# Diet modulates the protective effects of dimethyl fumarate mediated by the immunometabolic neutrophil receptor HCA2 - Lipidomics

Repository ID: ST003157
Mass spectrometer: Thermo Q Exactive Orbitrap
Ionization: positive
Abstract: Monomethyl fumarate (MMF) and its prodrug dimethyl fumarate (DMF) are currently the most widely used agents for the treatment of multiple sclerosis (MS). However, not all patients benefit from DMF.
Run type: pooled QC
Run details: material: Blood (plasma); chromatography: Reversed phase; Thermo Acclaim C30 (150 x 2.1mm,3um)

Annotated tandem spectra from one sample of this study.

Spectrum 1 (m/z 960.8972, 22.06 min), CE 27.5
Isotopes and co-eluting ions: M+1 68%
67.055 29 C5H7+
71.086 37 C5H11+
81.070 47 C6H9+
83.086 54 C6H11+
95.086 74 C7H11+
97.102 32 C7H13+
109.102 43 C8H13+
123.117 33 C9H15+
575.504 74 C37H67O4+
603.536 54 C39H71O4+
659.604 35 C43H79O4+
661.618 58 C43H81O4+
663.631 100 C43H83O4+
687.632 64 C45H83O4+
Result: triacylglycerol; TG 58:2; C61H114O6; [M+NH4]+.

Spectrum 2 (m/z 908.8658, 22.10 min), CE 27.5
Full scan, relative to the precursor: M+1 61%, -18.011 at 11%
71.086 60 C5H11+
81.070 27 C6H9+
83.086 48 C6H11+
85.101 37 C6H13+
91.950 100
91.956 28
95.086 65 C7H11+
97.101 30 C7H13+
109.102 46 C8H13+
123.117 21 C9H15+
523.473 32 C33H63O4+
607.569 96 C39H75O4+
635.600 80 C41H79O4+
663.627 33 C43H83O4+
Result: Lipid: TG 54:0 (C57H110O6, [M+NH4]+).

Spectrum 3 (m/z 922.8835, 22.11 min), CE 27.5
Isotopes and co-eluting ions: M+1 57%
69.070 25 C5H9+
71.086 39 C5H11+
81.070 36 C6H9+
83.086 24 C6H11+
85.101 35 C6H13+
91.951 50
95.086 49 C7H11+
97.102 33 C7H13+
109.102 46 C8H13+
523.473 25 C33H63O4+
537.487 33 C34H65O4+
649.616 100 C42H81O4+
663.632 45 C43H83O4+
677.641 23
Result: Lipid: TG 55:0 (C58H112O6, [M+NH4]+).

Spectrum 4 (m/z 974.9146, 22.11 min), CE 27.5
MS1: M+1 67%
71.086 30 C5H11+
81.070 37 C6H9+
83.086 32 C6H11+
85.101 23 C6H13+
91.950 100
95.086 53 C7H11+
97.102 32 C7H13+
109.102 30 C8H13+
135.118 24 C10H15+
226.952 22
362.929 23
603.535 59 C39H71O4+
675.632 82 C44H83O4+
703.659 24 C46H87O4+
Result: Level 3: TG 59:2 | C62H116O6 | [M+NH4]+.

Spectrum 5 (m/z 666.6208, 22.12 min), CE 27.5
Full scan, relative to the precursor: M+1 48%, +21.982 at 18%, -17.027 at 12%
91.953 51
161.817 22
203.894 18
205.234 18
231.205 21
236.814 17
242.085 17
369.354 100 C27H45+
Result: CE 18:2, C45H76O2, [M+NH4]+; cholesteryl ester by its class-specific fragments. Double-bond position and branching are not determined.

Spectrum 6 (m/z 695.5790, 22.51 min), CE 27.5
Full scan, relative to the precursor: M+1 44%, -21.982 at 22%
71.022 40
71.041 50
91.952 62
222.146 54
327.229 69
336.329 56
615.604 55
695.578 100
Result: No annotation.

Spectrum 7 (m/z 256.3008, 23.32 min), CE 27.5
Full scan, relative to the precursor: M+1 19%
58.066 1 C3H8N+
60.081 1 C3H10N+
69.070 1 C5H9+
71.086 1 C5H11+
86.096 1 C5H12N+
256.301 100 C17H38N+ (precursor)
Result: Ion formula C17H38N+; adduct and structure open. Likely class: Organonitrogen compounds. Confidence 1.00.
